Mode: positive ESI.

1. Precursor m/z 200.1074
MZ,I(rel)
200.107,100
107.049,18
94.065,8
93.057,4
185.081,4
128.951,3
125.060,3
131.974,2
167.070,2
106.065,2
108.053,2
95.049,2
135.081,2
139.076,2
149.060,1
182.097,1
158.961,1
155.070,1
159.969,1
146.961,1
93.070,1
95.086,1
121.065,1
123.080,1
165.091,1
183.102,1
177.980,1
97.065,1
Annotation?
C13H14NO+; most likely C13H13NO as [M+H]+. No structure assigned. (p = 0.95). Retention time: 1.2 min.
Annotated peaks: 93.057: C6H7N+• | 93.070: C7H9+ | 94.065: C6H8N+ | 95.049: C6H7O+ | 95.086: C7H11+ | 97.065: C6H9O+ | 106.065: C7H8N+ | 107.049: C7H7O+ | 121.065: C8H9O+ | 123.080: C8H11O+ | 135.081: C9H11O+ | 182.097: C13H12N+ | 200.107: C13H14NO+ (precursor)

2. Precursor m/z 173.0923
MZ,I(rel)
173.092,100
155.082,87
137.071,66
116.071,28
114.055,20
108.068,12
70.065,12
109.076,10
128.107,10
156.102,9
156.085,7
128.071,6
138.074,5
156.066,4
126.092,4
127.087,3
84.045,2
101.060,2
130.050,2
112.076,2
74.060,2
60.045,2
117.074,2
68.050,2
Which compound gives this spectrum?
Ion formula C7H13N2O3+; adduct and structure open. (p = 0.98). Retention time: 0.3 min.
Annotated peaks: 70.065: C4H8N+ | 108.068: C6H8N2+• | 109.076: C6H9N2+ | 114.055: C5H8NO2+ | 116.071: C5H10NO2+ | 128.071: C6H10NO2+ | 137.071: C7H9N2O+ | 155.082: C7H11N2O2+ | 156.066: C7H10NO3+ | 173.092: C7H13N2O3+ (precursor)

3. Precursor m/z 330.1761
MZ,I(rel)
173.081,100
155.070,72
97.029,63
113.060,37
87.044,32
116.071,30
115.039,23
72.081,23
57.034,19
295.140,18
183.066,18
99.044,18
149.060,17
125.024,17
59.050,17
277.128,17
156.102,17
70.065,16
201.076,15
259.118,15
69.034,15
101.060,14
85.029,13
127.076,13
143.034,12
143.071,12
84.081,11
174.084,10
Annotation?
Ion formula C12H28NO9+; adduct and structure open. (p = 0.94). Retention time: 0.4 min.
Annotated peaks: 57.034: C3H5O+ | 59.050: C3H7O+ | 69.034: C4H5O+ | 85.029: C4H5O2+ | 87.044: C4H7O2+ | 97.029: C5H5O2+ | 99.044: C5H7O2+ | 101.060: C5H9O2+ | 113.060: C6H9O2+ | 115.039: C5H7O3+ | 125.024: C6H5O3+ | 127.076: C7H11O2+ | 143.034: C6H7O4+ | 143.071: C7H11O3+ | 149.060: C9H9O2+ | 155.070: C8H11O3+ | 156.102: C8H14NO2+ | 173.081: C8H13O4+ | 183.066: C9H11O4+ | 201.076: C9H13O5+ | 259.118: C12H19O6+ | 277.128: C12H21O7+ | 295.140: C12H23O8+

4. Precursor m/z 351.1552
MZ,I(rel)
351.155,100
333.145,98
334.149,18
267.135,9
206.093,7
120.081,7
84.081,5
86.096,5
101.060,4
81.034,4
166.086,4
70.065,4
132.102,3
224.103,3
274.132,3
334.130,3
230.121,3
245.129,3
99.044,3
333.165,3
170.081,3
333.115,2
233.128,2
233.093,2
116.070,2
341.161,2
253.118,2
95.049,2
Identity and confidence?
Best ion formula, uncertain: C17H23N2O6+. (p = 0.64). Retention time: 0.6 min.
Annotated peaks: 81.034: C5H5O+ | 84.081: C5H10N+ | 86.096: C5H12N+ | 101.060: C5H9O2+ | 120.081: C8H10N+ | 166.086: C9H12NO2+ | 267.135: C13H19N2O4+ | 333.145: C17H21N2O5+ | 351.155: C17H23N2O6+ (precursor)

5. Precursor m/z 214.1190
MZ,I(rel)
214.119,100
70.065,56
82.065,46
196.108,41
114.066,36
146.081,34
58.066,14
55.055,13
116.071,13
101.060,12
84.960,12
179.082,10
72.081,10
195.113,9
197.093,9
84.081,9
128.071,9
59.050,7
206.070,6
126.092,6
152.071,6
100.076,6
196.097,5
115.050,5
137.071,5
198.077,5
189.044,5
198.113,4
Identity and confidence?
Ion formula C9H16N3O3+; adduct and structure open. (p = 0.98). Retention time: 0.4 min.
Annotated peaks: 55.055: C4H7+ | 58.066: C3H8N+ | 59.050: C3H7O+ | 70.065: C4H8N+ | 72.081: C4H10N+ | 82.065: C5H8N+ | 84.081: C5H10N+ | 100.076: C5H10NO+ | 101.060: C5H9O2+ | 114.066: C4H8N3O+ | 115.050: C4H7N2O2+ | 116.071: C5H10NO2+ | 126.092: C7H12NO+ | 128.071: C6H10NO2+ | 137.071: C7H9N2O+ | 146.081: C6H12NO3+ | 152.071: C8H10NO2+ | 179.082: C9H11N2O2+ | 196.108: C9H14N3O2+ | 197.093: C9H13N2O3+ | 214.119: C9H16N3O3+ (precursor)

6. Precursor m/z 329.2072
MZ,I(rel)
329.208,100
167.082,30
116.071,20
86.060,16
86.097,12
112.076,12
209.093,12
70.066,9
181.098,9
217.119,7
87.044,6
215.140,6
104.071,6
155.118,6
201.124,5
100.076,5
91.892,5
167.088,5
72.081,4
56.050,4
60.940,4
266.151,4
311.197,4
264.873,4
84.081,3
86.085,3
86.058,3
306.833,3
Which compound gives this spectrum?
C16H29N2O5+; most likely C16H28N2O5 as [M+H]+. No structure assigned. Likely class: Carboxylic acids and derivatives. (p = 0.82). Retention time: 1.1 min.
Annotated peaks: 56.050: C3H6N+ | 70.066: C4H8N+ | 72.081: C4H10N+ | 84.081: C5H10N+ | 86.060: C4H8NO+ | 86.097: C5H12N+ | 87.044: C4H7O2+ | 100.076: C5H10NO+ | 104.071: C4H10NO2+ | 112.076: C6H10NO+ | 116.071: C5H10NO2+ | 155.118: C8H15N2O+ | 167.082: C8H11N2O2+ | 181.098: C9H13N2O2+ | 201.124: C9H17N2O3+ | 215.140: C10H19N2O3+ | 217.119: C9H17N2O4+ | 311.197: C16H27N2O4+ | 329.208: C16H29N2O5+ (precursor)
Ranked candidates for C16H28N2O5 [M+H]+: 0.20 CC(C)CC(NC(=O)OC(C)(C)C)C(=O)N1CCCC1C(=O)O | 0.80 none of these

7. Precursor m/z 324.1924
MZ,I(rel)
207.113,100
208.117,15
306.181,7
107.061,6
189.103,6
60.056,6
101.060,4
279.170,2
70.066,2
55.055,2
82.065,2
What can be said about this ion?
Best ion formula, uncertain: C16H26N3O4+. (p = 0.79). Retention time: 2.0 min.
Annotated peaks: 101.060: C5H9O2+ | 107.061: C6H7N2+ | 189.103: C11H13N2O+ | 207.113: C11H15N2O2+ | 306.181: C16H24N3O3+

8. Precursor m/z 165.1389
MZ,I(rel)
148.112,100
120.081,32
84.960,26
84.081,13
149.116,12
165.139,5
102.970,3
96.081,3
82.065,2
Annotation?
Ion formula C10H17N2+; adduct and structure open. (p = 0.99). Retention time: 0.8 min.
Annotated peaks: 84.081: C5H10N+ | 120.081: C8H10N+ | 148.112: C10H14N+ | 165.139: C10H17N2+ (precursor)
Ranked candidates for C10H16N2 [M+H]+: 0.14 2-(1-methylpyrrol-2-yl)piperidine, Cn1cccc1C1CCCCN1 | 0.86 none of these

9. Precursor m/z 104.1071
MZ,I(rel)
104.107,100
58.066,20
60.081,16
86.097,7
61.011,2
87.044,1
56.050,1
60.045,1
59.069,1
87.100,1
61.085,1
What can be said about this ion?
Ion formula C5H14NO+; adduct and structure open. Likely class: Organonitrogen compounds. (p = 1.00). Retention time: 0.3 min.
Annotated peaks: 56.050: C3H6N+ | 58.066: C3H8N+ | 60.045: C2H6NO+ | 60.081: C3H10N+ | 86.097: C5H12N+ | 104.107: C5H14NO+ (precursor)

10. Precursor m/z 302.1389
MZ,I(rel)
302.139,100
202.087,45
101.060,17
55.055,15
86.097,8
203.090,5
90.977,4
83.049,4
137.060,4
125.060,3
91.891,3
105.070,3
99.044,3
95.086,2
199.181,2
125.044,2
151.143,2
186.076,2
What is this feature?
Best ion formula, uncertain: C17H20NO4+. (p = 0.73). Retention time: 1.4 min.
Annotated peaks: 55.055: C4H7+ | 83.049: C5H7O+ | 86.097: C5H12N+ | 95.086: C7H11+ | 99.044: C5H7O2+ | 101.060: C5H9O2+ | 105.070: C8H9+ | 125.060: C7H9O2+ | 137.060: C8H9O2+ | 186.076: C8H12NO4+ | 202.087: C12H12NO2+ | 302.139: C17H20NO4+ (precursor)

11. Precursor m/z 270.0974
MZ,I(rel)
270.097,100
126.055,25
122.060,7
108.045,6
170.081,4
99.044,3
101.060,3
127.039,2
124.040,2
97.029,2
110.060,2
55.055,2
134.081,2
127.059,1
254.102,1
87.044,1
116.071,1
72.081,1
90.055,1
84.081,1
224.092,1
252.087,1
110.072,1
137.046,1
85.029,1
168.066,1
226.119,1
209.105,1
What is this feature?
Ion formula C12H16NO6+; adduct and structure open. (p = 0.98). Retention time: 0.3 min.
Annotated peaks: 55.055: C4H7+ | 72.081: C4H10N+ | 84.081: C5H10N+ | 85.029: C4H5O2+ | 87.044: C4H7O2+ | 90.055: C3H8NO2+ | 97.029: C5H5O2+ | 99.044: C5H7O2+ | 101.060: C5H9O2+ | 108.045: C6H6NO+ | 110.060: C6H8NO+ | 116.071: C5H10NO2+ | 122.060: C7H8NO+ | 124.040: C6H6NO2+ | 126.055: C6H8NO2+ | 127.039: C6H7O3+ | 134.081: C5H12NO3+ | 168.066: C8H10NO3+ | 170.081: C8H12NO3+ | 224.092: C11H14NO4+ | 252.087: C12H14NO5+ | 270.097: C12H16NO6+ (precursor)

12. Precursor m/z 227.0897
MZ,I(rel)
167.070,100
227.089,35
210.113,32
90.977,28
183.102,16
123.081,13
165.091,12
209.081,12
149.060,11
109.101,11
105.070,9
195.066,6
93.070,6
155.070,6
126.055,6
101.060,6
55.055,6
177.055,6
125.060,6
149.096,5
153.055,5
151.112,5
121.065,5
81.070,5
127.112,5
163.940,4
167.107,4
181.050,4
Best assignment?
C9H16NaO5+; most likely C9H16O5 as [M+Na]+. No structure assigned. This ion alone may not settle the call. (p = 0.90). Retention time: 1.8 min.
Annotated peaks: 55.055: C4H7+ | 81.070: C6H9+ | 93.070: C7H9+ | 101.060: C5H9O2+ | 105.070: C8H9+ | 109.101: C8H13+ | 121.065: C8H9O+ | 123.081: C8H11O+ | 125.060: C7H9O2+ | 149.060: C9H9O2+ | 153.055: C8H9O3+ | 155.070: C8H11O3+ | 167.070: C9H11O3+ | 227.089: C9H16NaO5+ (precursor)

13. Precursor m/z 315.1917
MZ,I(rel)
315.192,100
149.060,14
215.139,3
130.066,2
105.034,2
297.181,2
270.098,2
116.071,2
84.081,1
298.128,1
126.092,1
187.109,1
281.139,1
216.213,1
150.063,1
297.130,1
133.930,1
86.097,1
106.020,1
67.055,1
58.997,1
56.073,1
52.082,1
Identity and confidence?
C15H27N2O5+; most likely C15H26N2O5 as [M+H]+. No structure assigned. (p = 0.78). Retention time: 0.9 min.
Annotated peaks: 67.055: C5H7+ | 84.081: C5H10N+ | 86.097: C5H12N+ | 105.034: C7H5O+ | 116.071: C5H10NO2+ | 126.092: C7H12NO+ | 130.066: C9H8N+ | 149.060: C9H9O2+ | 187.109: C8H15N2O3+ | 215.139: C10H19N2O3+ | 297.181: C15H25N2O4+ | 315.192: C15H27N2O5+ (precursor)

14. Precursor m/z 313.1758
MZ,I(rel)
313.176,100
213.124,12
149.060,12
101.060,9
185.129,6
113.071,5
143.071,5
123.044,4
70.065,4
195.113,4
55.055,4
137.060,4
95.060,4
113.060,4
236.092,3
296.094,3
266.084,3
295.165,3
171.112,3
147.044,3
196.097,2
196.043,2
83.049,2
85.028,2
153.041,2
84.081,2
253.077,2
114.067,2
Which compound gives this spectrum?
Best ion formula, uncertain: C15H25N2O5+. (p = 0.66). Retention time: 0.7 min.
Annotated peaks: 55.055: C4H7+ | 70.065: C4H8N+ | 83.049: C5H7O+ | 84.081: C5H10N+ | 85.028: C4H5O2+ | 95.060: C5H7N2+ | 101.060: C5H9O2+ | 113.060: C6H9O2+ | 113.071: C5H9N2O+ | 123.044: C7H7O2+ | 137.060: C8H9O2+ | 143.071: C7H11O3+ | 147.044: C9H7O2+ | 149.060: C9H9O2+ | 171.112: C8H15N2O2+ | 185.129: C9H17N2O2+ | 195.113: C10H15N2O2+ | 196.097: C10H14NO3+ | 213.124: C10H17N2O3+ | 236.092: C12H14NO4+ | 295.165: C15H23N2O4+ | 313.176: C15H25N2O5+ (precursor)

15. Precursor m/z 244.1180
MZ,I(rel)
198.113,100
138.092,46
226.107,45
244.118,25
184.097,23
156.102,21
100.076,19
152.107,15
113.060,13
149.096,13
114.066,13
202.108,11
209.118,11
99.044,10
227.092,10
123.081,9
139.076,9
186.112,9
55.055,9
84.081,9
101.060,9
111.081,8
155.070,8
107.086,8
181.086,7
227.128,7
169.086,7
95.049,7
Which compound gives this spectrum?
C11H18NO5+; most likely C11H17NO5 as [M+H]+. No structure assigned. (p = 0.83). Retention time: 1.3 min.
Annotated peaks: 55.055: C4H7+ | 84.081: C5H10N+ | 95.049: C6H7O+ | 99.044: C5H7O2+ | 100.076: C5H10NO+ | 101.060: C5H9O2+ | 107.086: C8H11+ | 111.081: C7H11O+ | 113.060: C6H9O2+ | 123.081: C8H11O+ | 138.092: C8H12NO+ | 139.076: C8H11O2+ | 149.096: C10H13O+ | 152.107: C9H14NO+ | 155.070: C8H11O3+ | 156.102: C8H14NO2+ | 169.086: C9H13O3+ | 181.086: C10H13O3+ | 184.097: C9H14NO3+ | 186.112: C9H16NO3+ | 198.113: C10H16NO3+ | 202.108: C9H16NO4+ | 226.107: C11H16NO4+ | 227.092: C11H15O5+ | 244.118: C11H18NO5+ (precursor)
Ranked candidates for C11H17NO5 [M+H]+: 0.11 CC(C)C(NC(=O)CC=CCC(=O)O)C(=O)O (in silico) | 0.89 none of these

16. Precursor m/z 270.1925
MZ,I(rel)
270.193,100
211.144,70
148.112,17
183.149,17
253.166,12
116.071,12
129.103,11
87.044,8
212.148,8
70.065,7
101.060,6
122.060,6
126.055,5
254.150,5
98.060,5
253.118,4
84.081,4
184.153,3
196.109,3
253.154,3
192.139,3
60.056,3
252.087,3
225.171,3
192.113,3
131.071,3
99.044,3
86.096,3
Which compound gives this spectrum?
Best ion formula, uncertain: C12H24N5O2+. Likely class: Carboxylic acids and derivatives. (p = 0.64). Retention time: 0.8 min.
Annotated peaks: 70.065: C4H8N+ | 84.081: C5H10N+ | 87.044: C4H7O2+ | 98.060: C5H8NO+ | 101.060: C5H9O2+ | 116.071: C5H10NO2+ | 122.060: C7H8NO+ | 126.055: C6H8NO2+ | 129.103: C6H13N2O+ | 148.112: C10H14N+ | 183.149: C10H19N2O+ | 196.109: C9H14N3O2+ | 211.144: C11H19N2O2+ | 225.171: C11H21N4O+ | 253.166: C12H21N4O2+ | 270.193: C12H24N5O2+ (precursor)
Ranked candidates for C12H23N5O2 [M+H]+: 0.29 cyclo(L-Leu-Arg), CC(C)CC1NC(=O)C(CCCNC(=N)N)NC1=O | 0.03 CCC(C)C1NC(=O)C(CCCNC(=N)N)NC1=O (in silico) | 0.68 none of these

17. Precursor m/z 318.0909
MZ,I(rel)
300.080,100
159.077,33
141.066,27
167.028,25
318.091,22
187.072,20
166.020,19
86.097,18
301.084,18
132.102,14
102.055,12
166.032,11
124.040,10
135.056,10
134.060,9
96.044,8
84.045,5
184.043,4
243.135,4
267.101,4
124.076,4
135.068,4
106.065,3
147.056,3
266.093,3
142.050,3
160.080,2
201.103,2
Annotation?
C15H16N3O3S+; most likely C15H15N3O3S as [M+H]+. No structure assigned. Likely class: Benzimidazoles. (p = 0.84). Retention time: 0.9 min.
Annotated peaks: 84.045: C4H6NO+ | 96.044: C5H6NO+ | 102.055: C4H8NO2+ | 124.040: C6H6NO2+ | 134.060: C8H8NO+ | 135.056: C7H7N2O+ | 141.066: C6H9N2O2+ | 159.077: C6H11N2O3+ | 166.020: C7H6N2OS+• | 166.032: C8H8NOS+ | 167.028: C7H7N2OS+ | 184.043: C8H10NO2S+ | 300.080: C15H14N3O2S+ | 318.091: C15H16N3O3S+ (precursor)
Ranked candidates for C15H15N3O3S [M+H]+: 0.10 Cc1c(CSc2nc3ccc(O)cc3[nH]2)[nH]cc(CO)c1=O (in silico) | 0.90 none of these

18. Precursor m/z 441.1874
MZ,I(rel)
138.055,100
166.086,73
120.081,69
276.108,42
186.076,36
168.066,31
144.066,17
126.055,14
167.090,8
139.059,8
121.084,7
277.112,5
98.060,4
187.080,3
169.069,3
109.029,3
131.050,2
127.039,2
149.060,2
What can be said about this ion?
C20H29N2O9+; most likely C20H28N2O9 as [M+H]+. No structure assigned. (p = 0.99). Retention time: 0.5 min.
Annotated peaks: 98.060: C5H8NO+ | 120.081: C8H10N+ | 126.055: C6H8NO2+ | 138.055: C7H8NO2+ | 144.066: C6H10NO3+ | 166.086: C9H12NO2+ | 168.066: C8H10NO3+ | 186.076: C8H12NO4+ | 276.108: C11H18NO7+

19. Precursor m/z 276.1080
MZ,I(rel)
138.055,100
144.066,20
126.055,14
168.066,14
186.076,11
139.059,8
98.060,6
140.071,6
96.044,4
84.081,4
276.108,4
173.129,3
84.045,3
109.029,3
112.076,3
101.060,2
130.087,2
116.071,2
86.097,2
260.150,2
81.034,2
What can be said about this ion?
Ion formula C11H18NO7+; adduct and structure open. Likely class: Organooxygen compounds. (p = 1.00) Co-elutes with scan 18, which gives this ion as a fragment: possibly formed in the source. Retention time: 0.5 min.
Annotated peaks: 98.060: C5H8NO+ | 126.055: C6H8NO2+ | 138.055: C7H8NO2+ | 140.071: C7H10NO2+ | 144.066: C6H10NO3+ | 168.066: C8H10NO3+ | 186.076: C8H12NO4+ | 276.108: C11H18NO7+ (precursor)

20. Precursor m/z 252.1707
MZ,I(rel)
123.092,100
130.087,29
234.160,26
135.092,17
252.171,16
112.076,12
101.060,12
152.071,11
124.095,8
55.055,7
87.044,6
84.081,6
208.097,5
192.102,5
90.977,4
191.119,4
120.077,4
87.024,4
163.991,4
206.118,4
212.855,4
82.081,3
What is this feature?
Ion formula C13H22N3O2+; adduct and structure open. (p = 0.90). Retention time: 1.6 min.
Annotated peaks: 55.055: C4H7+ | 84.081: C5H10N+ | 87.044: C4H7O2+ | 101.060: C5H9O2+ | 112.076: C6H10NO+ | 123.092: C7H11N2+ | 130.087: C6H12NO2+ | 135.092: C8H11N2+ | 152.071: C8H10NO2+ | 191.119: C11H15N2O+ | 192.102: C11H14NO2+ | 234.160: C13H20N3O+ | 252.171: C13H22N3O2+ (precursor)

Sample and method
Species: Homo sapiens
Acquired on: Q Exactive
Study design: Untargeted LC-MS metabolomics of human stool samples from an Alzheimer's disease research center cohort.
Material: stool
Dataset: U19 Stanford ADRC Samples
Keywords: metabolomics, stool samples
